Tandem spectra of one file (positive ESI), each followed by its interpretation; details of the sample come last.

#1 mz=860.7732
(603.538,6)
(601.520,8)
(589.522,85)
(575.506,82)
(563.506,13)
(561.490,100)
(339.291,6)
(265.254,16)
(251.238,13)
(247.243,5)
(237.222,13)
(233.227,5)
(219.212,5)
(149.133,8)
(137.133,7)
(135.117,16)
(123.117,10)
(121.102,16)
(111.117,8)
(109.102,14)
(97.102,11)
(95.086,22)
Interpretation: Lipid: TG 51:3 (C54H98O6, [M+NH4]+). RT 27.5 min.
Peak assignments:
  95.086 = C7H11+
  97.102 = C7H13+
  109.102 = C8H13+
  111.117 = C8H15+
  121.102 = C9H13+
  123.117 = C9H15+
  135.117 = C10H15+
  137.133 = C10H17+
  149.133 = C11H17+
  219.212 = C16H27+
  233.227 = C17H29+
  237.222 = C16H29O+
  247.243 = C18H31+
  251.238 = C17H31O+
  265.254 = C18H33O+
  339.291 = C21H39O3+
  561.490 = C36H65O4+
  563.506 = C36H67O4+
  575.506 = C37H67O4+
  589.522 = C38H69O4+
  601.520 = C39H69O4+
  603.538 = C39H71O4+

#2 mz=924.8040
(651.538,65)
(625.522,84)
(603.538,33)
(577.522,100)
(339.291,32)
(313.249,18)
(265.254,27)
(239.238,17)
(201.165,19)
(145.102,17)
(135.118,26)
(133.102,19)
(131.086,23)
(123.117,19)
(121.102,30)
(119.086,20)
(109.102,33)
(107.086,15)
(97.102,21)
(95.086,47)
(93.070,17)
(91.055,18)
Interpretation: Lipid: TG 56:6 (C59H102O6, [M+NH4]+). RT 27.6 min.
Peak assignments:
  91.055 = C7H7+
  93.070 = C7H9+
  95.086 = C7H11+
  97.102 = C7H13+
  107.086 = C8H11+
  109.102 = C8H13+
  119.086 = C9H11+
  121.102 = C9H13+
  123.117 = C9H15+
  131.086 = C10H11+
  133.102 = C10H13+
  135.118 = C10H15+
  145.102 = C11H13+
  201.165 = C15H21+
  239.238 = C16H31O+
  265.254 = C18H33O+
  339.291 = C21H39O3+
  577.522 = C37H69O4+
  603.538 = C39H71O4+
  625.522 = C41H69O4+
  651.538 = C43H71O4+

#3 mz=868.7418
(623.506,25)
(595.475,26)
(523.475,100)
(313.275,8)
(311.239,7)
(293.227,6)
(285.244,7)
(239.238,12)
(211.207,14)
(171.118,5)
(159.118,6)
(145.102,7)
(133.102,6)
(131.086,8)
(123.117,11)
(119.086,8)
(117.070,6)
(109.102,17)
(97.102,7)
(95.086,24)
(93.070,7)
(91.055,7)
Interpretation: Lipid: TG 52:6 (C55H94O6, [M+NH4]+). RT 27.0 min.
Peak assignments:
  91.055 = C7H7+
  93.070 = C7H9+
  95.086 = C7H11+
  97.102 = C7H13+
  109.102 = C8H13+
  117.070 = C9H9+
  119.086 = C9H11+
  123.117 = C9H15+
  131.086 = C10H11+
  133.102 = C10H13+
  145.102 = C11H13+
  159.118 = C12H15+
  171.118 = C13H15+
  211.207 = C14H27O+
  239.238 = C16H31O+
  285.244 = C17H33O3+
  293.227 = C22H29+
  311.239 = C22H31O+
  313.275 = C19H37O3+
  523.475 = C33H63O4+
  595.475 = C39H63O4+
  623.506 = C41H67O4+

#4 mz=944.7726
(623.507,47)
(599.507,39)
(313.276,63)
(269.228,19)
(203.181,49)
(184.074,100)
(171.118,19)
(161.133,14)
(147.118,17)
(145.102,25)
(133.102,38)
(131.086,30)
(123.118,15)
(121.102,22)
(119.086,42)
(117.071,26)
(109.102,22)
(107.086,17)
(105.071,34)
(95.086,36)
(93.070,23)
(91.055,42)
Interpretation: Level 3: TG 58:10 | C61H98O6 | [M+NH4]+. RT 26.9 min.
Peak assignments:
  91.055 = C7H7+
  93.070 = C7H9+
  95.086 = C7H11+
  105.071 = C8H9+
  107.086 = C8H11+
  109.102 = C8H13+
  117.071 = C9H9+
  119.086 = C9H11+
  121.102 = C9H13+
  123.118 = C9H15+
  131.086 = C10H11+
  133.102 = C10H13+
  145.102 = C11H13+
  147.118 = C11H15+
  161.133 = C12H17+
  171.118 = C13H15+
  203.181 = C15H23+
  269.228 = C20H29+
  313.276 = C19H37O3+
  599.507 = C39H67O4+
  623.507 = C41H67O4+

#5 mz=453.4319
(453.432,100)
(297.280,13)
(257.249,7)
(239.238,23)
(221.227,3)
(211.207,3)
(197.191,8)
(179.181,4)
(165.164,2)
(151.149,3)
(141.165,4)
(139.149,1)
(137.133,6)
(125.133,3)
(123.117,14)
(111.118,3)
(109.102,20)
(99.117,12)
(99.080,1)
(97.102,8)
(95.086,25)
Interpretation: Ion C29H57O3+; neutral C29H56O3, RDBE 2; structure open. RT 27.6 min.
Peak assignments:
  95.086 = C7H11+
  97.102 = C7H13+
  99.080 = C6H11O+
  99.117 = C7H15+
  109.102 = C8H13+
  111.118 = C8H15+
  123.117 = C9H15+
  125.133 = C9H17+
  137.133 = C10H17+
  139.149 = C10H19+
  141.165 = C10H21+
  151.149 = C11H19+
  165.164 = C12H21+
  179.181 = C13H23+
  197.191 = C13H25O+
  211.207 = C14H27O+
  221.227 = C16H29+
  239.238 = C16H31O+
  257.249 = C16H33O2+ (C13H24O lost)
  297.280 = C19H37O2+ (C10H20O lost)
  453.432 = C29H57O3+ precursor

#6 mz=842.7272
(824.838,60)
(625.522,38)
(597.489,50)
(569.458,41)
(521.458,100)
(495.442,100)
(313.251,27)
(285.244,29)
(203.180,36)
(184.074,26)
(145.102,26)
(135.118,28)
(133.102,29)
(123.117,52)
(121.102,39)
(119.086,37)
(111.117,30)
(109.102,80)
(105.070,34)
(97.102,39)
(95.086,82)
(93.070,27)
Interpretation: triacylglycerol; TG 50:5; C53H92O6; [M+NH4]+. RT 26.6 min.
Peak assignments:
  93.070 = C7H9+
  95.086 = C7H11+
  97.102 = C7H13+
  105.070 = C8H9+
  109.102 = C8H13+
  111.117 = C8H15+
  119.086 = C9H11+
  121.102 = C9H13+
  123.117 = C9H15+
  133.102 = C10H13+
  135.118 = C10H15+
  145.102 = C11H13+
  203.180 = C15H23+
  285.244 = C17H33O3+
  495.442 = C31H59O4+
  521.458 = C33H61O4+
  569.458 = C37H61O4+
  597.489 = C39H65O4+
  625.522 = C41H69O4+

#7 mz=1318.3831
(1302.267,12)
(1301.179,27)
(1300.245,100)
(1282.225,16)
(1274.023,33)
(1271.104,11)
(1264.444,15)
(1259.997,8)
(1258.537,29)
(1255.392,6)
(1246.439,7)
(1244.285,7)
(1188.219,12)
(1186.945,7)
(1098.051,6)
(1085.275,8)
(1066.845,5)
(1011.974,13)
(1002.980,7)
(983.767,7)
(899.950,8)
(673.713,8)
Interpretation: Not annotated. RT 26.2 min.

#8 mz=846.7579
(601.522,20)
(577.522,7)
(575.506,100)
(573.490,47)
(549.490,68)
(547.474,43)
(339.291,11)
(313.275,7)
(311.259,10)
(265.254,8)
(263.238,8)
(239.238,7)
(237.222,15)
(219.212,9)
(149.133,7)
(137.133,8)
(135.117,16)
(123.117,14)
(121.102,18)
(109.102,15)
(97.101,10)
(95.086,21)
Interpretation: triacylglycerol; TG 50:3; C53H96O6; [M+NH4]+. RT 27.4 min.
Peak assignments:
  95.086 = C7H11+
  97.101 = C7H13+
  109.102 = C8H13+
  121.102 = C9H13+
  123.117 = C9H15+
  135.117 = C10H15+
  137.133 = C10H17+
  149.133 = C11H17+
  219.212 = C16H27+
  237.222 = C16H29O+
  239.238 = C16H31O+
  263.238 = C18H31O+
  265.254 = C18H33O+
  311.259 = C19H35O3+
  313.275 = C19H37O3+
  339.291 = C21H39O3+
  547.474 = C35H63O4+
  549.490 = C35H65O4+
  573.490 = C37H65O4+
  575.506 = C37H67O4+
  577.522 = C37H69O4+
  601.522 = C39H69O4+

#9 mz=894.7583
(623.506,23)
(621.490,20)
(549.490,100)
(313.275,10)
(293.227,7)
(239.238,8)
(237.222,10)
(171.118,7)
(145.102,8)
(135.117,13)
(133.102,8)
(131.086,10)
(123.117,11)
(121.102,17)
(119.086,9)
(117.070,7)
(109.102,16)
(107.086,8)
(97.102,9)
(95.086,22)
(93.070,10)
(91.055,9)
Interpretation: Lipid: TG 54:7 (C57H96O6, [M+NH4]+). RT 27.0 min.
Peak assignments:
  91.055 = C7H7+
  93.070 = C7H9+
  95.086 = C7H11+
  97.102 = C7H13+
  107.086 = C8H11+
  109.102 = C8H13+
  117.070 = C9H9+
  119.086 = C9H11+
  121.102 = C9H13+
  123.117 = C9H15+
  131.086 = C10H11+
  133.102 = C10H13+
  135.117 = C10H15+
  145.102 = C11H13+
  171.118 = C13H15+
  237.222 = C16H29O+
  239.238 = C16H31O+
  293.227 = C22H29+
  313.275 = C19H37O3+
  549.490 = C35H65O4+
  621.490 = C41H65O4+
  623.506 = C41H67O4+

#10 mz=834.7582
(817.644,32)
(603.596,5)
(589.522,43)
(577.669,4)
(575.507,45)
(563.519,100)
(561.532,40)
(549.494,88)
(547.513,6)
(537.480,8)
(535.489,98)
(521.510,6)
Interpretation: Lipid: TG 49:2 (C52H96O6, [M+NH4]+). RT 27.5 min.
Peak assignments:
  547.513 = C36H67O3+
  575.507 = C37H67O4+
  577.669 = C41H85+
  589.522 = C38H69O4+

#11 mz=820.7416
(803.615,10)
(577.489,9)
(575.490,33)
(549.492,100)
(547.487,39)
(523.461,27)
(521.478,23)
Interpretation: Composition C51H98NO6+; not identified further. RT 27.4 min.
Peak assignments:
  549.492 = C35H65O4+

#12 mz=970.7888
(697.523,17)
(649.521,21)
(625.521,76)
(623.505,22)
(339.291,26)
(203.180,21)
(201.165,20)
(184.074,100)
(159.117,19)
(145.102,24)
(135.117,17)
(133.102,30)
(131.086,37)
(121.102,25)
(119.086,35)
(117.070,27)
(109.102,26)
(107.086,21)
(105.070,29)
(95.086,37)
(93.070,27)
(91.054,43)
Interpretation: Lipid: TG 60:11 (C63H100O6, [M+NH4]+). RT 26.9 min.
Peak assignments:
  91.054 = C7H7+
  93.070 = C7H9+
  95.086 = C7H11+
  105.070 = C8H9+
  107.086 = C8H11+
  109.102 = C8H13+
  117.070 = C9H9+
  119.086 = C9H11+
  121.102 = C9H13+
  131.086 = C10H11+
  133.102 = C10H13+
  135.117 = C10H15+
  145.102 = C11H13+
  159.117 = C12H15+
  201.165 = C15H21+
  203.180 = C15H23+
  339.291 = C21H39O3+
  623.505 = C41H67O4+
  625.521 = C41H69O4+
  649.521 = C43H69O4+
  697.523 = C47H69O4+

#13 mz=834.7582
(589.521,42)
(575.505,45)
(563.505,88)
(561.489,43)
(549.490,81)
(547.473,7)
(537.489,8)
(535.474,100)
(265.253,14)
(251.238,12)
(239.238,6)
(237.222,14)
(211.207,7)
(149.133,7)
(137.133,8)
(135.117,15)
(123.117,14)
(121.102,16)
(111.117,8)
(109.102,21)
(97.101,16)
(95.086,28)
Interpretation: Level 3: TG 49:2 | C52H96O6 | [M+NH4]+. Only the total of carbons and double bonds is known. RT 27.5 min.
Peak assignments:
  95.086 = C7H11+
  97.101 = C7H13+
  109.102 = C8H13+
  111.117 = C8H15+
  121.102 = C9H13+
  123.117 = C9H15+
  135.117 = C10H15+
  137.133 = C10H17+
  149.133 = C11H17+
  211.207 = C14H27O+
  237.222 = C16H29O+
  239.238 = C16H31O+
  251.238 = C17H31O+
  265.253 = C18H33O+
  535.474 = C34H63O4+
  537.489 = C34H65O4+
  547.473 = C35H63O4+
  549.490 = C35H65O4+
  561.489 = C36H65O4+
  563.505 = C36H67O4+
  575.505 = C37H67O4+
  589.521 = C38H69O4+

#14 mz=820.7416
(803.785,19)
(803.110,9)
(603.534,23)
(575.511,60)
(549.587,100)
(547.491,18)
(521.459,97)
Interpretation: Composition C51H98NO6+; not identified further. RT 27.2 min.
Peak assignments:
  521.459 = C33H61O4+

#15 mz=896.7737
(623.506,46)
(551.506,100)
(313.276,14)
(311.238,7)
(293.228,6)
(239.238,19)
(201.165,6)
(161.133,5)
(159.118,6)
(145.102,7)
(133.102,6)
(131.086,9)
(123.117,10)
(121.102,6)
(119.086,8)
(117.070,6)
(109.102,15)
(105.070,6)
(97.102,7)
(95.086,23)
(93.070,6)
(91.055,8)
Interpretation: triacylglycerol; TG 54:6; C57H98O6; [M+NH4]+. RT 27.5 min.
Peak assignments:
  91.055 = C7H7+
  93.070 = C7H9+
  95.086 = C7H11+
  97.102 = C7H13+
  105.070 = C8H9+
  109.102 = C8H13+
  117.070 = C9H9+
  119.086 = C9H11+
  121.102 = C9H13+
  123.117 = C9H15+
  131.086 = C10H11+
  133.102 = C10H13+
  145.102 = C11H13+
  159.118 = C12H15+
  161.133 = C12H17+
  201.165 = C15H21+
  239.238 = C16H31O+
  293.228 = C22H29+
  311.238 = C22H31O+
  313.276 = C19H37O3+
  551.506 = C35H67O4+
  623.506 = C41H67O4+

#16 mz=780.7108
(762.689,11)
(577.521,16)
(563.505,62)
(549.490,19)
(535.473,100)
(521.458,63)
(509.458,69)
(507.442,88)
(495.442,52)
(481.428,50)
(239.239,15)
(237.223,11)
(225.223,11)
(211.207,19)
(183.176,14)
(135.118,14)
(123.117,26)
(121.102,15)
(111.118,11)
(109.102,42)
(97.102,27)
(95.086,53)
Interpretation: [M+NH4]+ of TG 45:1, C48H90O6 (rule-based lipid annotation). RT 27.0 min.
Peak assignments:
  95.086 = C7H11+
  97.102 = C7H13+
  109.102 = C8H13+
  111.118 = C8H15+
  121.102 = C9H13+
  123.117 = C9H15+
  135.118 = C10H15+
  183.176 = C12H23O+
  211.207 = C14H27O+
  225.223 = C15H29O+
  237.223 = C16H29O+
  239.239 = C16H31O+
  481.428 = C30H57O4+
  495.442 = C31H59O4+
  507.442 = C32H59O4+
  509.458 = C32H61O4+
  521.458 = C33H61O4+
  535.473 = C34H63O4+
  549.490 = C35H65O4+
  563.505 = C36H67O4+
  577.521 = C37H69O4+

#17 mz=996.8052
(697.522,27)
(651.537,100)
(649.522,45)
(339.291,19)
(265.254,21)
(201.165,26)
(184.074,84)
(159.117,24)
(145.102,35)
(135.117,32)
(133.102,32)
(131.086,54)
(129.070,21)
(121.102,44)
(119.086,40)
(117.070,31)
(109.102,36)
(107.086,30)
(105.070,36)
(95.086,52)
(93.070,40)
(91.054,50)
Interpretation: triacylglycerol; TG 62:12; C65H102O6; [M+NH4]+. RT 26.9 min.
Peak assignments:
  91.054 = C7H7+
  93.070 = C7H9+
  95.086 = C7H11+
  105.070 = C8H9+
  107.086 = C8H11+
  109.102 = C8H13+
  117.070 = C9H9+
  119.086 = C9H11+
  121.102 = C9H13+
  129.070 = C10H9+
  131.086 = C10H11+
  133.102 = C10H13+
  135.117 = C10H15+
  145.102 = C11H13+
  159.117 = C12H15+
  201.165 = C15H21+
  265.254 = C18H33O+
  339.291 = C21H39O3+
  649.522 = C43H69O4+
  651.537 = C43H71O4+
  697.522 = C47H69O4+

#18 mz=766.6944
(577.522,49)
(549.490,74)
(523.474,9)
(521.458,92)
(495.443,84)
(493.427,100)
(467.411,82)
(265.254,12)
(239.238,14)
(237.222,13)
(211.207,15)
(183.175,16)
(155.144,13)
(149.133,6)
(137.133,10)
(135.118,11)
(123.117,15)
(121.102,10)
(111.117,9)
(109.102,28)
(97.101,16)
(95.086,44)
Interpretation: triacylglycerol; TG 44:1; C47H88O6; [M+NH4]+. RT 26.8 min.
Peak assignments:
  95.086 = C7H11+
  97.101 = C7H13+
  109.102 = C8H13+
  111.117 = C8H15+
  121.102 = C9H13+
  123.117 = C9H15+
  135.118 = C10H15+
  137.133 = C10H17+
  149.133 = C11H17+
  155.144 = C10H19O+
  183.175 = C12H23O+
  211.207 = C14H27O+
  237.222 = C16H29O+
  239.238 = C16H31O+
  265.254 = C18H33O+
  467.411 = C29H55O4+
  493.427 = C31H57O4+
  495.443 = C31H59O4+
  521.458 = C33H61O4+
  523.474 = C33H63O4+
  549.490 = C35H65O4+
  577.522 = C37H69O4+ (C10H23NO2 lost)

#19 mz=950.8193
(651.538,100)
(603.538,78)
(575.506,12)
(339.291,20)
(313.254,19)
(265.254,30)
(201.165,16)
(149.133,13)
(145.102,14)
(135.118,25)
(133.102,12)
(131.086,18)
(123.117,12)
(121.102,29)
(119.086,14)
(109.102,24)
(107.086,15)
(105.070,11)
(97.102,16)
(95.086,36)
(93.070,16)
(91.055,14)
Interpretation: triacylglycerol; TG 58:7; C61H104O6; [M+NH4]+. RT 27.6 min.
Peak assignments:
  91.055 = C7H7+
  93.070 = C7H9+
  95.086 = C7H11+
  97.102 = C7H13+
  105.070 = C8H9+
  107.086 = C8H11+
  109.102 = C8H13+
  119.086 = C9H11+
  121.102 = C9H13+
  123.117 = C9H15+
  131.086 = C10H11+
  133.102 = C10H13+
  135.118 = C10H15+
  145.102 = C11H13+
  149.133 = C11H17+
  201.165 = C15H21+
  265.254 = C18H33O+
  313.254 = C22H33O+
  339.291 = C21H39O3+
  575.506 = C37H67O4+
  603.538 = C39H71O4+
  651.538 = C43H71O4+

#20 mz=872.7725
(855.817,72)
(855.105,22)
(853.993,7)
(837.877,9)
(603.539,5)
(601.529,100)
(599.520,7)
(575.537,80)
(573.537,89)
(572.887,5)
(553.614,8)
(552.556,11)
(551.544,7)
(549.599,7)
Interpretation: Composition C55H102NO6+; not identified further. Class: Glycerolipids. RT 27.3 min.
Peak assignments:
  549.599 = C38H77O+
  603.539 = C39H71O4+

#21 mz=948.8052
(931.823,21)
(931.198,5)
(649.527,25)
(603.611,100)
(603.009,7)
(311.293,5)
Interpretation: Likely formula C61H102O6 ([M+NH4]+, ion C61H106NO6+). RT 27.5 min.
Peak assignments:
  603.611 = C41H79O2+

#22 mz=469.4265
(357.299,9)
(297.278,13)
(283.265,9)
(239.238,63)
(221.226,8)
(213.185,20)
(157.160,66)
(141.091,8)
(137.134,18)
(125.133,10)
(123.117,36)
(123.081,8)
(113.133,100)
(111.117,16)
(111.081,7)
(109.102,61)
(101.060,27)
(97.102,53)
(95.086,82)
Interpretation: Tentative composition C29H57O4+. RT 26.6 min.
Peak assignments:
  95.086 = C7H11+
  97.102 = C7H13+
  101.060 = C5H9O2+
  109.102 = C8H13+
  111.081 = C7H11O+
  111.117 = C8H15+
  113.133 = C8H17+
  123.081 = C8H11O+
  123.117 = C9H15+
  125.133 = C9H17+
  137.134 = C10H17+
  141.091 = C8H13O2+
  157.160 = C10H21O+
  239.238 = C16H31O+
  283.265 = C18H35O2+ (C11H22O2 lost)

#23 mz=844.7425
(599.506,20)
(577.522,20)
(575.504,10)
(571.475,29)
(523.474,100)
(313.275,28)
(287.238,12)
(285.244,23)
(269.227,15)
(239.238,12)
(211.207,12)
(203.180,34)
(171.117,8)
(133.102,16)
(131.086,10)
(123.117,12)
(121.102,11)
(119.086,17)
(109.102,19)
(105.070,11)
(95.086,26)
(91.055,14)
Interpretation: [M+NH4]+ of TG 50:4, C53H94O6 (rule-based lipid annotation). RT 27.2 min.
Peak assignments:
  91.055 = C7H7+
  95.086 = C7H11+
  105.070 = C8H9+
  109.102 = C8H13+
  119.086 = C9H11+
  121.102 = C9H13+
  123.117 = C9H15+
  131.086 = C10H11+
  133.102 = C10H13+
  171.117 = C13H15+
  203.180 = C15H23+
  211.207 = C14H27O+
  239.238 = C16H31O+
  269.227 = C20H29+
  285.244 = C17H33O3+
  287.238 = C20H31O+
  313.275 = C19H37O3+
  523.474 = C33H63O4+
  571.475 = C37H63O4+
  575.504 = C37H67O4+
  577.522 = C37H69O4+
  599.506 = C39H67O4+

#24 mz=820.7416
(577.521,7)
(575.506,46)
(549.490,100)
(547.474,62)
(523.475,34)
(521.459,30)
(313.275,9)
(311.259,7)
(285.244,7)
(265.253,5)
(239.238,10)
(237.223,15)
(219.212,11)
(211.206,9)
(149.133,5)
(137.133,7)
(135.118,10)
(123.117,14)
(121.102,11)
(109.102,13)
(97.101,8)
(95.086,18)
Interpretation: Level 3: TG 48:2 | C51H94O6 | [M+NH4]+. RT 27.4 min.
Peak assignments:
  95.086 = C7H11+
  97.101 = C7H13+
  109.102 = C8H13+
  121.102 = C9H13+
  123.117 = C9H15+
  135.118 = C10H15+
  137.133 = C10H17+
  149.133 = C11H17+
  211.206 = C14H27O+
  219.212 = C16H27+
  237.223 = C16H29O+
  239.238 = C16H31O+
  265.253 = C18H33O+
  285.244 = C17H33O3+
  311.259 = C19H35O3+
  313.275 = C19H37O3+
  521.459 = C33H61O4+
  523.475 = C33H63O4+
  547.474 = C35H63O4+
  549.490 = C35H65O4+
  575.506 = C37H67O4+
  577.521 = C37H69O4+

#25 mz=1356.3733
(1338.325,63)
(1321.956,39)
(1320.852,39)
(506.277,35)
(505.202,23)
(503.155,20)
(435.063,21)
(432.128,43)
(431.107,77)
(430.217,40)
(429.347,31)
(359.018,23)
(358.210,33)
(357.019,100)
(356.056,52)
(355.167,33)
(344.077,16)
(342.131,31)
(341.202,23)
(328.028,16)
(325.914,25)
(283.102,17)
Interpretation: Unassigned. RT 26.5 min.

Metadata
Sample origin: Homo sapiens
Acquired on: LTQ Orbitrap Velos
Sample: treatment: SARS-CoV-2 infection (USA-WA1/2020); strain: HEK293T-ACE2; time: 24 h; material: cells
Project: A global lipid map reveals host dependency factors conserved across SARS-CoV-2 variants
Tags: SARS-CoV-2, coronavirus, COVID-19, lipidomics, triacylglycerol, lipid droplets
